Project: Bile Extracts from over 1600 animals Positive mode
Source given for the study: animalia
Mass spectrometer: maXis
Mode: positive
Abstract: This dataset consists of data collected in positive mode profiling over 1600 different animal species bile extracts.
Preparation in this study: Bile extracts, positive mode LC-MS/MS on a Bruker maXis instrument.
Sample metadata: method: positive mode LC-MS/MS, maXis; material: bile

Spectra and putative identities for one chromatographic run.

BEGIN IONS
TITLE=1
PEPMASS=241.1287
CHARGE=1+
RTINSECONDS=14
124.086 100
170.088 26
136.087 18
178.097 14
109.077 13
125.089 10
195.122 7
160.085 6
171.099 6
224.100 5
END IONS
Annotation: C10H17N4O3+; most likely C10H16N4O3 as [M+H]+. No structure assigned. Class: Peptidomimetics. Estimated probability 0.98.
Chance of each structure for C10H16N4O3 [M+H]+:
Balenine, Cn1cnc(CC(NC(=O)CCN)C(=O)O)c1, p=0.10
Anserine, Cn1cncc1CC(NC(=O)CCN)C(=O)O, p=0.10
2-(3-aminopropanoylamino)-3-(4H-imidazol-4-yl)butanoic acid, CC(C1C=NC=N1)C(NC(=O)CCN)C(=O)O, p=0.05
none of these, p=0.75
Annotated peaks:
195.122 C9H15N4O+ (CH2O2 lost)
178.097 C9H12N3O+ (CH5NO2 lost)
160.085 C9H10N3+ (CH7NO3 lost)
136.087 C7H10N3+
124.086 C6H10N3+
109.077 C6H9N2+

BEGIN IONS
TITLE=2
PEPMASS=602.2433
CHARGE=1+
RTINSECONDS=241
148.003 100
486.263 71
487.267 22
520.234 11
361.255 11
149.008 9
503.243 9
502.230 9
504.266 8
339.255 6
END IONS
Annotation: Level 3: C26H45NO9S2 | [M+Na]+ | CC(CCC(=O)NCCS(=O)(=O)O)C1CCC2C3CCC4CC(OS(=O)(=O)O)CCC4(C)C3CC(O)C12C or isomer Ambiguous: CC(CCC(=O)NCCS(=O)(=O)O)C1CCC2C3C(O)CC4CC(OS(=O)(=O)O)CCC4(C)C3CCC12C fits too.

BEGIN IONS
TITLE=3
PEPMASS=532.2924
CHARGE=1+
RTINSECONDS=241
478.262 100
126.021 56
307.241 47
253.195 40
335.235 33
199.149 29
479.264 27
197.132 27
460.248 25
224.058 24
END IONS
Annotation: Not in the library, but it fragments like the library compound (CC(CCC(O)C(C)C(=O)NCCS(=O)(=O)O)C1CCC2C3C(O)CC4CC(O)CCC4(C)C3CC(O)C12C) offset by -42.0470 = -C3H6. So [M+H]+ of C26H45NO8S. The link is tentative.
Annotated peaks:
478.262 C26H40NO5S+ (3 H2O lost)
335.235 C24H31O+
307.241 C23H31+
253.195 C19H25+
197.132 C15H17+
126.021 C2H8NO3S+

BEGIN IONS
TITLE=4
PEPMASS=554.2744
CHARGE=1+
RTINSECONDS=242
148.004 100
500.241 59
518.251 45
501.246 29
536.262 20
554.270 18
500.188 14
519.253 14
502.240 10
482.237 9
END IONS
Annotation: C26H45NNaO8S+; most likely C26H45NO8S as [M+Na]+. No structure assigned. Class: Steroids and steroid derivatives. Estimated probability 0.92.
Chance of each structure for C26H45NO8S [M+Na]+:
CC(CC(O)C(=O)NCCS(=O)(=O)O)C1CCC2C3C(O)CC4CC(O)CCC4(C)C3CC(O)C12C, p=0.39
CC(CC(O)C(=O)NCCS(=O)(=O)O)C1CC(O)C2C3C(O)CC4CC(O)CCC4(C)C3CCC12C, p=0.05
none of these, p=0.56
Annotated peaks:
554.270 C26H45NNaO8S+ (precursor)
536.262 C26H43NNaO7S+ (H2O lost)
502.240 C22H41NNaO8S+ (C4H4 lost)
148.004 C2H7NNaO3S+

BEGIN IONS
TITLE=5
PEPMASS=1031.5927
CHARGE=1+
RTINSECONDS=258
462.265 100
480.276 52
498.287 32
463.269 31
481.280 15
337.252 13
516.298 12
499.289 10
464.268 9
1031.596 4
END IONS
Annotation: Composition C52H91N2O14S2+; not identified further. Class: Steroids and steroid derivatives. Estimated probability 1.00.

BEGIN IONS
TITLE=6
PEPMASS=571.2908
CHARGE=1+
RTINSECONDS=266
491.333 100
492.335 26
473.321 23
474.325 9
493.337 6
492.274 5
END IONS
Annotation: C27H48NaO9S+; most likely C27H48O9S as [M+Na]+. No structure assigned. Class: Steroids and steroid derivatives. Estimated probability 0.98.
Chance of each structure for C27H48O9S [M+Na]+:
5beta-scymnol sulfate, CC(CCC(O)C(CO)COS(=O)(=O)O)C1CCC2C3C(O)CC4CC(O)CCC4(C)C3CC(O)C12C, p=0.30
none of these, p=0.70
Annotated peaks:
491.333 C27H48NaO6+ (SO3 lost)
473.321 C27H46NaO5+ (H2O4S lost)

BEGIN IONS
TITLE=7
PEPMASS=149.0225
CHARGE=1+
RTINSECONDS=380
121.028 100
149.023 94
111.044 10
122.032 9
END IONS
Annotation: Composition C8H5O3+; not identified further. Estimated probability 1.00.
Annotated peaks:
149.023 C8H5O3+ (precursor)
121.028 C7H5O2+ (CO lost)

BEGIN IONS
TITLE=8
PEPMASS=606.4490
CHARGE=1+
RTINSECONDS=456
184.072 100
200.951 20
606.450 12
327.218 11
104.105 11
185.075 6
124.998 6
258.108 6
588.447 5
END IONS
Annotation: Level 3: LPC 24:1 | C32H64NO7P | [M+H]+. The chain is known only by its carbons and double bonds.
Annotated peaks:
606.450 C32H65NO7P+ (precursor)
258.108 C8H21NO6P+
184.072 C5H15NO4P+
104.105 C5H14NO+

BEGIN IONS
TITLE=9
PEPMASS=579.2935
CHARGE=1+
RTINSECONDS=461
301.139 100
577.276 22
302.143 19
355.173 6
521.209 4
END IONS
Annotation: Composition C32H44NaO8+; not identified further. Estimated probability 0.91.
Annotated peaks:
301.139 C16H22NaO4+
